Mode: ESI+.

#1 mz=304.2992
91.054[1000] C7H7+ / 304.300[534] C21H38N+ precursor / 58.065[334] C3H8N+ / 212.238[232] C14H30N+ loss of C7H8
Result: Ion formula C21H38N+; adduct and structure open. Class: Benzene and substituted derivatives. RT = 19.9 min Energy setting: 50.

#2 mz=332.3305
91.054[1000] C7H7+ / 332.331[842] C23H42N+ precursor / 58.065[375] C3H8N+ / 240.268[254] C16H34N+ loss of C7H8
Result: [M]+ of C23H42N: Benzyl-dimethyl-tetradecylammonium, CCCCCCCCCCCCCC[N+](C)(C)Cc1ccccc1, or an isomer much like it. Class: Benzene and substituted derivatives. RT = 19.9 min Energy setting: 50.
Structure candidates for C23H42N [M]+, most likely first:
  Benzyl-dimethyl-tetradecylammonium, CCCCCCCCCCCCCC[N+](C)(C)Cc1ccccc1, p=0.97
  other, p=0.03

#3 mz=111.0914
111.092[1000] C6H11N2+ precursor / 70.065[195] C4H8N+ loss of C2H3N / 69.016[29] / 79.099[24]
Result: Ion formula C6H11N2+; adduct and structure open. RT = 19.9 min Energy setting: 50.

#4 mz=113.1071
113.107[1000] C6H13N2+ precursor / 96.080[362] C6H10N+ loss of NH3 / 70.065[209] C4H8N+ loss of C2H5N / 90.079[83]
Result: Ion formula C6H13N2+; adduct and structure open. RT = 19.8 min Energy setting: 50.

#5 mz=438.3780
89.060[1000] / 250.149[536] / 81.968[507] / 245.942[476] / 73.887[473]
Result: No confident match or formula. RT = 19.8 min Energy setting: 50.

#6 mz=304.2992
91.054[1000] C7H7+ / 304.299[590] C21H38N+ precursor / 58.065[370] C3H8N+ / 212.237[237] C14H30N+ loss of C7H8
Result: [M]+ of C21H38N: Benzododecinium, CCCCCCCCCCCC[N+](C)(C)Cc1ccccc1, or an isomer much like it. Class: Benzene and substituted derivatives. RT = 19.8 min Energy setting: 50.
Structure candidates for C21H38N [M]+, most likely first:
  Benzododecinium, CCCCCCCCCCCC[N+](C)(C)Cc1ccccc1, p=0.97
  other, p=0.03

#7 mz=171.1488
46.065[1000] C2H8N+ / 72.044[859] C3H6NO+ loss of C6H13N / 171.149[584] C9H19N2O+ precursor / 89.071[548] C3H9N2O+ loss of C6H10 / 55.054[317] C4H7+ / 162.098[187]
Result: Ion C9H19N2O+, likely [M+H]+ of C9H18N2O; structure open. Class: Organic carbonic acids and derivatives. RT = 19.8 min Energy setting: 50.
Structure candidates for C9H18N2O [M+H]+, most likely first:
  3-Cyclohexyl-1,1-dimethylurea, CN(C)C(=O)NC1CCCCC1, p=0.31
  other, p=0.69

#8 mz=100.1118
100.112[1000] C6H14N+ precursor / 83.086[284] C6H11+ loss of NH3 / 55.054[226] C4H7+ loss of C2H7N / 80.940[149]
Result: Ion formula C6H14N+; adduct and structure open. RT = 19.8 min Energy setting: 50.

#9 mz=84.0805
42.034[1000] C2H4N+ loss of C3H6 / 43.037[194] / 59.927[186] / 60.993[178]
Result: Ion formula C5H10N+; adduct and structure open. Possibly formed in the source. RT = 19.9 min Energy setting: 50.

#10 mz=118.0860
118.086[1000] C5H12NO2+ precursor / 72.081[869] C4H10N+ loss of CH2O2 / 59.073[314] / 86.096[184] / 49.009[171] / 112.108[158]
Result: Ion formula C5H12NO2+; adduct and structure open. Class: Carboxylic acids and derivatives. RT = 19.8 min Energy setting: 50.

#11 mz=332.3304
91.054[1000] C7H7+ / 332.331[805] C23H42N+ precursor / 58.065[413] C3H8N+ / 240.268[272] C16H34N+ loss of C7H8
Result: [M]+ of C23H42N: Benzyl-dimethyl-tetradecylammonium, CCCCCCCCCCCCCC[N+](C)(C)Cc1ccccc1, or an isomer much like it. Class: Benzene and substituted derivatives. RT = 19.8 min Energy setting: 50.
Structure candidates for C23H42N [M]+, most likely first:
  Benzyl-dimethyl-tetradecylammonium, CCCCCCCCCCCCCC[N+](C)(C)Cc1ccccc1, p=0.97
  other, p=0.03

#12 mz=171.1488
46.065[1000] C2H8N+ / 72.044[936] C3H6NO+ loss of C6H13N / 89.071[556] C3H9N2O+ loss of C6H10 / 55.054[497] C4H7+ / 171.150[332] C9H19N2O+ precursor / 83.086[181] C6H11+ loss of C3H8N2O /
57.070[150] C4H9+
Result: C9H18N2O, seen as [M+H]+; assigned to 3-Cyclohexyl-1,1-dimethylurea, CN(C)C(=O)NC1CCCCC1. Class: Organic carbonic acids and derivatives. RT = 19.9 min Energy setting: 50.
Structure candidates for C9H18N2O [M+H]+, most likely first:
  3-Cyclohexyl-1,1-dimethylurea, CN(C)C(=O)NC1CCCCC1, p=0.92
  other, p=0.08

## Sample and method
Acquired on: Thermo Orbitrap Exploris 240
Sample metadata: run type: blank
Dataset: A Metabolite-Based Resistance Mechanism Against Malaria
